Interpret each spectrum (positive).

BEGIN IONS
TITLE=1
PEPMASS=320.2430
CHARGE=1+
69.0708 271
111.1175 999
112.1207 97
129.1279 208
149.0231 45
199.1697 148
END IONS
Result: Ion C16H34NO5+, likely [M+NH4]+ of C16H30O5; structure open. It comes off at 1690 s. CE 30.
Peaks: 69.0708 C5H9+ | 111.1175 C8H15+ | 129.1279 C8H17O+ (C8H17NO4 lost) | 199.1697 C12H23O2+ (C4H11NO3 lost)

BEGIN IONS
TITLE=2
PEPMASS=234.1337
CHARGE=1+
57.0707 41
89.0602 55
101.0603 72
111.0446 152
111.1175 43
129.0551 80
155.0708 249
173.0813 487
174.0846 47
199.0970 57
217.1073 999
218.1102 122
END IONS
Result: The ion is C10H20NO5+. It comes off at 1693 s. CE 30.
Peaks: 57.0707 C4H9+ (C6H11NO5 lost) | 89.0602 C4H9O2+ (C6H11NO3 lost) | 101.0603 C5H9O2+ (C5H11NO3 lost) | 111.0446 C6H7O2+ (C4H13NO3 lost) | 111.1175 C8H15+ (C2H5NO5 lost) | 129.0551 C6H9O3+ (C4H11NO2 lost) | 155.0708 C8H11O3+ (C2H9NO2 lost) | 173.0813 C8H13O4+ (C2H7NO lost) | 199.0970 C10H15O4+ (H2O + NH3 lost) | 217.1073 C10H17O5+ (NH3 lost)

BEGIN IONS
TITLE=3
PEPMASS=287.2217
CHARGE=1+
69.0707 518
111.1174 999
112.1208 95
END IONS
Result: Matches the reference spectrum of 2,2,4-Trimethyl-1,3-pentadienol diisobutyrate. Formula C16H30O4, ion [M+H]+, structure CC(C)C(=O)OCC(C)(C)C(OC(=O)C(C)C)C(C)C. It comes off at 1701 s. CE 30.
Peaks: 69.0707 C5H9+ | 111.1174 C8H15+ (C8H16O4 lost)

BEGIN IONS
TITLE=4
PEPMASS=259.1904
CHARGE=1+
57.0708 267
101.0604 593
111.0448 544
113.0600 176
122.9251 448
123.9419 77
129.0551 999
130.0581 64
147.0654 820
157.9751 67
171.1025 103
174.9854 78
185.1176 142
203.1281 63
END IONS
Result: Ion C14H27O4+, likely [M+H]+ of C14H26O4; structure open. Class: Fatty Acyls. It comes off at 1703 s. CE 30.
Structure candidates for C14H26O4 [M+H]+, most likely first: Diisobutyl adipate, CC(C)COC(=O)CCCCC(=O)OCC(C)C, p=49% | dibutyladipate, CCCCOC(=O)CCCCC(=O)OCCCC, p=13% | something else, p=38%
Peaks: 57.0708 C4H9+ | 101.0604 C5H9O2+ (C9H18O2 lost) | 111.0448 C6H7O2+ (C8H20O2 lost) | 113.0600 C6H9O2+ (C8H18O2 lost) | 129.0551 C6H9O3+ (C8H18O lost) | 147.0654 C6H11O4+ (C8H16 lost) | 171.1025 C9H15O3+ (C5H12O lost) | 185.1176 C10H17O3+ (C4H10O lost) | 203.1281 C10H19O4+ (C4H8 lost)

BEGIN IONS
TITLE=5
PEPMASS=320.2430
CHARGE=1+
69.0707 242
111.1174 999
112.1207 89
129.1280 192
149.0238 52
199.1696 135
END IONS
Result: Ion C16H34NO5+, likely [M+NH4]+ of C16H30O5; structure open. It comes off at 1707 s. CE 30.
Peaks: 69.0707 C5H9+ | 111.1174 C8H15+ | 129.1280 C8H17O+ (C8H17NO4 lost) | 199.1696 C12H23O2+ (C4H11NO3 lost)

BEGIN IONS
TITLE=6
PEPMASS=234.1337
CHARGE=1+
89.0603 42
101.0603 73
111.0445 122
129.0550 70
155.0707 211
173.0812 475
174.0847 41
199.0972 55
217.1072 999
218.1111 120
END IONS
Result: The ion is C10H20NO5+. It comes off at 1709 s. CE 30.
Peaks: 89.0603 C4H9O2+ (C6H11NO3 lost) | 101.0603 C5H9O2+ (C5H11NO3 lost) | 111.0445 C6H7O2+ (C4H13NO3 lost) | 129.0550 C6H9O3+ (C4H11NO2 lost) | 155.0707 C8H11O3+ (C2H9NO2 lost) | 173.0812 C8H13O4+ (C2H7NO lost) | 199.0972 C10H15O4+ (H2O + NH3 lost) | 217.1072 C10H17O5+ (NH3 lost)

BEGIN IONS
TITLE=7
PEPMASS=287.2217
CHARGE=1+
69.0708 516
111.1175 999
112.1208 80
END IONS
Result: [M+H]+ of 2,2,4-Trimethyl-1,3-pentadienol diisobutyrate (C16H30O4); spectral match. CC(C)C(=O)OCC(C)(C)C(OC(=O)C(C)C)C(C)C. It comes off at 1717 s. CE 30.
Peaks: 69.0708 C5H9+ | 111.1175 C8H15+ (C8H16O4 lost)

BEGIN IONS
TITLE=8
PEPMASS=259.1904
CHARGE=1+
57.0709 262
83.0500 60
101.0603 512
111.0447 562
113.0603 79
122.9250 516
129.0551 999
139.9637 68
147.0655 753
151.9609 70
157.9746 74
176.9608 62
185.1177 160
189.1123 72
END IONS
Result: Ion C14H27O4+, likely [M+H]+ of C14H26O4; structure open. It comes off at 1720 s. CE 30.
Structure candidates for C14H26O4 [M+H]+, most likely first: Diisobutyl adipate, CC(C)COC(=O)CCCCC(=O)OCC(C)C, p=49% | dibutyladipate, CCCCOC(=O)CCCCC(=O)OCCCC, p=13% | something else, p=38%
Peaks: 57.0709 C4H9+ | 83.0500 C5H7O+ (C9H20O3 lost) | 101.0603 C5H9O2+ (C9H18O2 lost) | 111.0447 C6H7O2+ (C8H20O2 lost) | 113.0603 C6H9O2+ (C8H18O2 lost) | 129.0551 C6H9O3+ (C8H18O lost) | 147.0655 C6H11O4+ (C8H16 lost) | 185.1177 C10H17O3+ (C4H10O lost) | 189.1123 C9H17O4+ (C5H10 lost)

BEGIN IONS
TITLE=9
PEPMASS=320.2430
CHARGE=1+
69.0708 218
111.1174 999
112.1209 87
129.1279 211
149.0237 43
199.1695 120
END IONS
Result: Ion C16H34NO5+, likely [M+NH4]+ of C16H30O5; structure open. It comes off at 1723 s. CE 30.
Peaks: 69.0708 C5H9+ | 111.1174 C8H15+ | 129.1279 C8H17O+ (C8H17NO4 lost) | 199.1695 C12H23O2+ (C4H11NO3 lost)

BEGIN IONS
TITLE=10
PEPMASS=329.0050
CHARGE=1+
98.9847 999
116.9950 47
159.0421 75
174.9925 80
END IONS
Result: Not annotated. It comes off at 1724 s. CE 30.

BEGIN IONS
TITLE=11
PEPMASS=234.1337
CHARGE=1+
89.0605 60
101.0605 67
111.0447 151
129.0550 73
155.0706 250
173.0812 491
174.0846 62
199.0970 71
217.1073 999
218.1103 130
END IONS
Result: The ion is C10H20NO5+. It comes off at 1727 s. CE 30.
Peaks: 89.0605 C4H9O2+ (C6H11NO3 lost) | 101.0605 C5H9O2+ (C5H11NO3 lost) | 111.0447 C6H7O2+ (C4H13NO3 lost) | 129.0550 C6H9O3+ (C4H11NO2 lost) | 155.0706 C8H11O3+ (C2H9NO2 lost) | 173.0812 C8H13O4+ (C2H7NO lost) | 199.0970 C10H15O4+ (H2O + NH3 lost) | 217.1073 C10H17O5+ (NH3 lost)

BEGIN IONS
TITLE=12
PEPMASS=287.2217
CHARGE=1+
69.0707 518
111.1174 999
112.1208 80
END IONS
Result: C16H30O4, seen as [M+H]+; assigned to 2,2,4-Trimethyl-1,3-pentadienol diisobutyrate, CC(C)C(=O)OCC(C)(C)C(OC(=O)C(C)C)C(C)C. It comes off at 1734 s. CE 30.
Structure candidates for C16H30O4 [M+H]+, most likely first: 2,2,4-Trimethyl-1,3-pentadienol diisobutyrate, CC(C)C(=O)OCC(C)(C)C(OC(=O)C(C)C)C(C)C, p=93% | something else, p=7%
Peaks: 69.0707 C5H9+ | 111.1174 C8H15+ (C8H16O4 lost)

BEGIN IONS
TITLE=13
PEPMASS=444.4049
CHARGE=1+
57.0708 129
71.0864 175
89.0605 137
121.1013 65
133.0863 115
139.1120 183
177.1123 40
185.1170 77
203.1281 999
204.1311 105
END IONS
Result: Ion C26H54NO4+, likely [M+NH4]+ of C26H50O4; structure open. It comes off at 1737 s. CE 30.
Structure candidates for C26H50O4 [M+NH4]+, most likely first: Dioctyl sebacate, CCCCCCCCOC(=O)CCCCCCCCC(=O)OCCCCCCCC, p=25% | bis (2ethylhexyl) sebacate, CCCCC(CC)COC(=O)CCCCCCCCC(=O)OCC(CC)CCCC, p=11% | bis(6-methylheptyl) decanedioate, CC(C)CCCCCOC(=O)CCCCCCCCC(=O)OCCCCCC(C)C, p=7% | something else, p=57%
Peaks: 57.0708 C4H9+ | 71.0864 C5H11+ | 121.1013 C9H13+ | 139.1120 C9H15O+ | 185.1170 C10H17O3+ | 203.1281 C10H19O4+

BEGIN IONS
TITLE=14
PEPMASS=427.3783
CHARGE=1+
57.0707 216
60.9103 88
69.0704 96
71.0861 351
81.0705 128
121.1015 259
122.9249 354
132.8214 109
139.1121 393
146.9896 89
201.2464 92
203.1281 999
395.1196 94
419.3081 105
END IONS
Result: Ion C26H51O4+, likely [M+H]+ of C26H50O4; structure open. It comes off at 1737 s. CE 30.
Structure candidates for C26H50O4 [M+H]+, most likely first: bis (2ethylhexyl) sebacate, CCCCC(CC)COC(=O)CCCCCCCCC(=O)OCC(CC)CCCC, p=30% | Dioctyl sebacate, CCCCCCCCOC(=O)CCCCCCCCC(=O)OCCCCCCCC, p=15% | bis(6-methylheptyl) decanedioate, CC(C)CCCCCOC(=O)CCCCCCCCC(=O)OCCCCCC(C)C, p=5% | bis(2,2,4-trimethylpentyl) decanedioate, CC(C)CC(C)(C)COC(=O)CCCCCCCCC(=O)OCC(C)(C)CC(C)C, p=3% | something else, p=47%
Peaks: 57.0707 C4H9+ | 69.0704 C5H9+ | 71.0861 C5H11+ | 81.0705 C6H9+ | 121.1015 C9H13+ | 139.1121 C9H15O+ | 203.1281 C10H19O4+

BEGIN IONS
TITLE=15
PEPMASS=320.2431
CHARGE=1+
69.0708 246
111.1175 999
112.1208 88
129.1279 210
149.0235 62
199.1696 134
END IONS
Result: Ion C16H34NO5+, likely [M+NH4]+ of C16H30O5; structure open. It comes off at 1741 s. CE 30.
Peaks: 69.0708 C5H9+ | 111.1175 C8H15+ | 129.1279 C8H17O+ (C8H17NO4 lost) | 199.1696 C12H23O2+ (C4H11NO3 lost)

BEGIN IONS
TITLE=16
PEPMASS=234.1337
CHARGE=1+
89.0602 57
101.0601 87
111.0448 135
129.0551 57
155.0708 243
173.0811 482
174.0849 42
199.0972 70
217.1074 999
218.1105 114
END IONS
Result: The ion is C10H20NO5+. It comes off at 1745 s. CE 30.
Peaks: 89.0602 C4H9O2+ (C6H11NO3 lost) | 101.0601 C5H9O2+ (C5H11NO3 lost) | 111.0448 C6H7O2+ (C4H13NO3 lost) | 129.0551 C6H9O3+ (C4H11NO2 lost) | 155.0708 C8H11O3+ (C2H9NO2 lost) | 173.0811 C8H13O4+ (C2H7NO lost) | 199.0972 C10H15O4+ (H2O + NH3 lost) | 217.1074 C10H17O5+ (NH3 lost)

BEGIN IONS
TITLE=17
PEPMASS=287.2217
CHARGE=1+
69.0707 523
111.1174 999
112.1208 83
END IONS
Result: C16H30O4, seen as [M+H]+; assigned to 2,2,4-Trimethyl-1,3-pentadienol diisobutyrate, CC(C)C(=O)OCC(C)(C)C(OC(=O)C(C)C)C(C)C. It comes off at 1751 s. CE 30.
Structure candidates for C16H30O4 [M+H]+, most likely first: 2,2,4-Trimethyl-1,3-pentadienol diisobutyrate, CC(C)C(=O)OCC(C)(C)C(OC(=O)C(C)C)C(C)C, p=93% | something else, p=7%
Peaks: 69.0707 C5H9+ | 111.1174 C8H15+ (C8H16O4 lost)

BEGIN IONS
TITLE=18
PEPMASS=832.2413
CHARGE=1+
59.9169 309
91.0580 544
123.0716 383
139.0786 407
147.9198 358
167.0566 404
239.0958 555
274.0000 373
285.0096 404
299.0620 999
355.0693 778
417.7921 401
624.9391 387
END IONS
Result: No annotation. It comes off at 1753 s. CE 30.

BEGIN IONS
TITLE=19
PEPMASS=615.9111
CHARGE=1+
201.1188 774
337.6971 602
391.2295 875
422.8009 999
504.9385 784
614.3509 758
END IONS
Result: Unknown. It comes off at 1757 s. CE 30.

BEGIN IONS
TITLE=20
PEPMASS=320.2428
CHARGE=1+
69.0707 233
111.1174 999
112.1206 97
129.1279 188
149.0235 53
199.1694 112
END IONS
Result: Ion C16H34NO5+, likely [M+NH4]+ of C16H30O5; structure open. It comes off at 1759 s. CE 30.
Peaks: 69.0707 C5H9+ | 111.1174 C8H15+ | 129.1279 C8H17O+ (C8H17NO4 lost) | 199.1694 C12H23O2+ (C4H11NO3 lost)

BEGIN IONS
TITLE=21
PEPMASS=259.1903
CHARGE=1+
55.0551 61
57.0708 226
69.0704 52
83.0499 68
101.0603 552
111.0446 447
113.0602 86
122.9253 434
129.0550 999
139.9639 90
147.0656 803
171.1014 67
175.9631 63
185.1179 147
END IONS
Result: Ion C14H27O4+, likely [M+H]+ of C14H26O4; structure open. Class: Fatty Acyls. It comes off at 1761 s. CE 30.
Structure candidates for C14H26O4 [M+H]+, most likely first: Diisobutyl adipate, CC(C)COC(=O)CCCCC(=O)OCC(C)C, p=49% | dibutyladipate, CCCCOC(=O)CCCCC(=O)OCCCC, p=13% | something else, p=38%
Peaks: 55.0551 C4H7+ | 57.0708 C4H9+ | 69.0704 C5H9+ (C9H18O4 lost) | 83.0499 C5H7O+ (C9H20O3 lost) | 101.0603 C5H9O2+ (C9H18O2 lost) | 111.0446 C6H7O2+ (C8H20O2 lost) | 113.0602 C6H9O2+ (C8H18O2 lost) | 129.0550 C6H9O3+ (C8H18O lost) | 147.0656 C6H11O4+ (C8H16 lost) | 171.1014 C9H15O3+ (C5H12O lost) | 185.1179 C10H17O3+ (C4H10O lost)

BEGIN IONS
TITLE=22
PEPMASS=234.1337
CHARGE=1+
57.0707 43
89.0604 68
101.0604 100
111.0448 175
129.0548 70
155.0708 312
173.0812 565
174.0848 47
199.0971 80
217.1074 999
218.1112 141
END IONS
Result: The ion is C10H20NO5+. It comes off at 1763 s. CE 30.
Peaks: 57.0707 C4H9+ (C6H11NO5 lost) | 89.0604 C4H9O2+ (C6H11NO3 lost) | 101.0604 C5H9O2+ (C5H11NO3 lost) | 111.0448 C6H7O2+ (C4H13NO3 lost) | 129.0548 C6H9O3+ (C4H11NO2 lost) | 155.0708 C8H11O3+ (C2H9NO2 lost) | 173.0812 C8H13O4+ (C2H7NO lost) | 199.0971 C10H15O4+ (H2O + NH3 lost) | 217.1074 C10H17O5+ (NH3 lost)

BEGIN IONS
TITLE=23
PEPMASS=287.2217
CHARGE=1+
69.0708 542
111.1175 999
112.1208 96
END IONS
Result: C16H30O4, seen as [M+H]+; assigned to 2,2,4-Trimethyl-1,3-pentadienol diisobutyrate, CC(C)C(=O)OCC(C)(C)C(OC(=O)C(C)C)C(C)C. It comes off at 1768 s. CE 30.
Structure candidates for C16H30O4 [M+H]+, most likely first: 2,2,4-Trimethyl-1,3-pentadienol diisobutyrate, CC(C)C(=O)OCC(C)(C)C(OC(=O)C(C)C)C(C)C, p=93% | something else, p=7%
Peaks: 69.0708 C5H9+ | 111.1175 C8H15+ (C8H16O4 lost)

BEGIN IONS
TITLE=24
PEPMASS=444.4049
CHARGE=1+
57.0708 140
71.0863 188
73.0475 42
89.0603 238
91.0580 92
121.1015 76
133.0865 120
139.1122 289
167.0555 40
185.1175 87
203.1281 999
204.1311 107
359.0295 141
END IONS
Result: Ion C26H54NO4+, likely [M+NH4]+ of C26H50O4; structure open. It comes off at 1773 s. CE 30.
Structure candidates for C26H50O4 [M+NH4]+, most likely first: Dioctyl sebacate, CCCCCCCCOC(=O)CCCCCCCCC(=O)OCCCCCCCC, p=25% | bis (2ethylhexyl) sebacate, CCCCC(CC)COC(=O)CCCCCCCCC(=O)OCC(CC)CCCC, p=11% | bis(6-methylheptyl) decanedioate, CC(C)CCCCCOC(=O)CCCCCCCCC(=O)OCCCCCC(C)C, p=7% | something else, p=57%
Peaks: 57.0708 C4H9+ | 71.0863 C5H11+ | 121.1015 C9H13+ | 139.1122 C9H15O+ | 185.1175 C10H17O3+ | 203.1281 C10H19O4+

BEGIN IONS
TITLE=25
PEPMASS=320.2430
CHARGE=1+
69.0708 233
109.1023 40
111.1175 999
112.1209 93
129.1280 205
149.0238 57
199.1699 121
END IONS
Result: Ion C16H34NO5+, likely [M+NH4]+ of C16H30O5; structure open. It comes off at 1777 s. CE 30.
Peaks: 69.0708 C5H9+ | 109.1023 C8H13+ | 111.1175 C8H15+ | 129.1280 C8H17O+ (C8H17NO4 lost) | 199.1699 C12H23O2+ (C4H11NO3 lost)

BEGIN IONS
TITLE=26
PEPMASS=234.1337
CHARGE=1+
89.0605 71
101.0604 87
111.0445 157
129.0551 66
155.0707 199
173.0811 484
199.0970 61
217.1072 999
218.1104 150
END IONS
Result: The ion is C10H20NO5+. It comes off at 1780 s. CE 30.
Peaks: 89.0605 C4H9O2+ (C6H11NO3 lost) | 101.0604 C5H9O2+ (C5H11NO3 lost) | 111.0445 C6H7O2+ (C4H13NO3 lost) | 129.0551 C6H9O3+ (C4H11NO2 lost) | 155.0707 C8H11O3+ (C2H9NO2 lost) | 173.0811 C8H13O4+ (C2H7NO lost) | 199.0970 C10H15O4+ (H2O + NH3 lost) | 217.1072 C10H17O5+ (NH3 lost)

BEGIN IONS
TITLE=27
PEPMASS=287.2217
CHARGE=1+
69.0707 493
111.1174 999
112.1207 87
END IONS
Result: C16H30O4, seen as [M+H]+; assigned to 2,2,4-Trimethyl-1,3-pentadienol diisobutyrate, CC(C)C(=O)OCC(C)(C)C(OC(=O)C(C)C)C(C)C. It comes off at 1785 s. CE 30.
Structure candidates for C16H30O4 [M+H]+, most likely first: 2,2,4-Trimethyl-1,3-pentadienol diisobutyrate, CC(C)C(=O)OCC(C)(C)C(OC(=O)C(C)C)C(C)C, p=93% | something else, p=7%
Peaks: 69.0707 C5H9+ | 111.1174 C8H15+ (C8H16O4 lost)

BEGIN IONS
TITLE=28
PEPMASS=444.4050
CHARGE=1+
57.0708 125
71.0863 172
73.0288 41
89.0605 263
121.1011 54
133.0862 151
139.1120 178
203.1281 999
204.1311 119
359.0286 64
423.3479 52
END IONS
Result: Ion C26H54NO4+, likely [M+NH4]+ of C26H50O4; structure open. Class: Fatty Acyls. It comes off at 1789 s. CE 30.
Structure candidates for C26H50O4 [M+NH4]+, most likely first: Dioctyl sebacate, CCCCCCCCOC(=O)CCCCCCCCC(=O)OCCCCCCCC, p=25% | bis (2ethylhexyl) sebacate, CCCCC(CC)COC(=O)CCCCCCCCC(=O)OCC(CC)CCCC, p=11% | bis(6-methylheptyl) decanedioate, CC(C)CCCCCOC(=O)CCCCCCCCC(=O)OCCCCCC(C)C, p=7% | something else, p=57%
Peaks: 57.0708 C4H9+ | 71.0863 C5H11+ | 73.0288 C3H5O2+ | 121.1011 C9H13+ | 139.1120 C9H15O+ | 203.1281 C10H19O4+

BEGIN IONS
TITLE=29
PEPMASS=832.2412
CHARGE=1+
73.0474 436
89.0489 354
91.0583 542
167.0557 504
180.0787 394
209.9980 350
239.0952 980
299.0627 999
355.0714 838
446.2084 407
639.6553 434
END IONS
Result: No annotation. It comes off at 1789 s. CE 30.

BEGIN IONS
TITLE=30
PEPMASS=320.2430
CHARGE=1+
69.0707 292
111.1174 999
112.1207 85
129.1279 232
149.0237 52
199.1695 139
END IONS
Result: Ion C16H34NO5+, likely [M+NH4]+ of C16H30O5; structure open. It comes off at 1795 s. CE 30.
Peaks: 69.0707 C5H9+ | 111.1174 C8H15+ | 129.1279 C8H17O+ (C8H17NO4 lost) | 199.1695 C12H23O2+ (C4H11NO3 lost)

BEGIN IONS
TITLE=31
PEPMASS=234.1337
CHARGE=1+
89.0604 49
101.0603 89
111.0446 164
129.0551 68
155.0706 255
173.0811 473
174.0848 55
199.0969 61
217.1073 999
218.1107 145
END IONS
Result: The ion is C10H20NO5+. It comes off at 1797 s. CE 30.
Peaks: 89.0604 C4H9O2+ (C6H11NO3 lost) | 101.0603 C5H9O2+ (C5H11NO3 lost) | 111.0446 C6H7O2+ (C4H13NO3 lost) | 129.0551 C6H9O3+ (C4H11NO2 lost) | 155.0706 C8H11O3+ (C2H9NO2 lost) | 173.0811 C8H13O4+ (C2H7NO lost) | 199.0969 C10H15O4+ (H2O + NH3 lost) | 217.1073 C10H17O5+ (NH3 lost)

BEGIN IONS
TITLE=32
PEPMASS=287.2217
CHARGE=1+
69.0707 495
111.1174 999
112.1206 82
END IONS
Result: Neutral formula C16H30O4 ([M+H]+); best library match 2,2,4-Trimethyl-1,3-pentadienol diisobutyrate, SMILES CC(C)C(=O)OCC(C)(C)C(OC(=O)C(C)C)C(C)C. It comes off at 1802 s. CE 30.
Peaks: 69.0707 C5H9+ | 111.1174 C8H15+ (C8H16O4 lost)

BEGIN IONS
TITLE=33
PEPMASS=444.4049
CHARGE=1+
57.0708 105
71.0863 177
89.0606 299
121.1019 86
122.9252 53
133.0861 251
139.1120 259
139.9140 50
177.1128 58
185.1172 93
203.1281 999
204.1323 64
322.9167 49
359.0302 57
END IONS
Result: Ion C26H54NO4+, likely [M+NH4]+ of C26H50O4; structure open. It comes off at 1805 s. CE 30.
Structure candidates for C26H50O4 [M+NH4]+, most likely first: Dioctyl sebacate, CCCCCCCCOC(=O)CCCCCCCCC(=O)OCCCCCCCC, p=25% | bis (2ethylhexyl) sebacate, CCCCC(CC)COC(=O)CCCCCCCCC(=O)OCC(CC)CCCC, p=11% | bis(6-methylheptyl) decanedioate, CC(C)CCCCCOC(=O)CCCCCCCCC(=O)OCCCCCC(C)C, p=7% | something else, p=57%
Peaks: 57.0708 C4H9+ | 71.0863 C5H11+ | 121.1019 C9H13+ | 139.1120 C9H15O+ | 185.1172 C10H17O3+ | 203.1281 C10H19O4+

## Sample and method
Study organism: Reticulitermes speratus
Acquired on: Q Exactive
Sample metadata: tissue: Queen food; organism: Reticulitermes speratus; isolate: QF_MT548
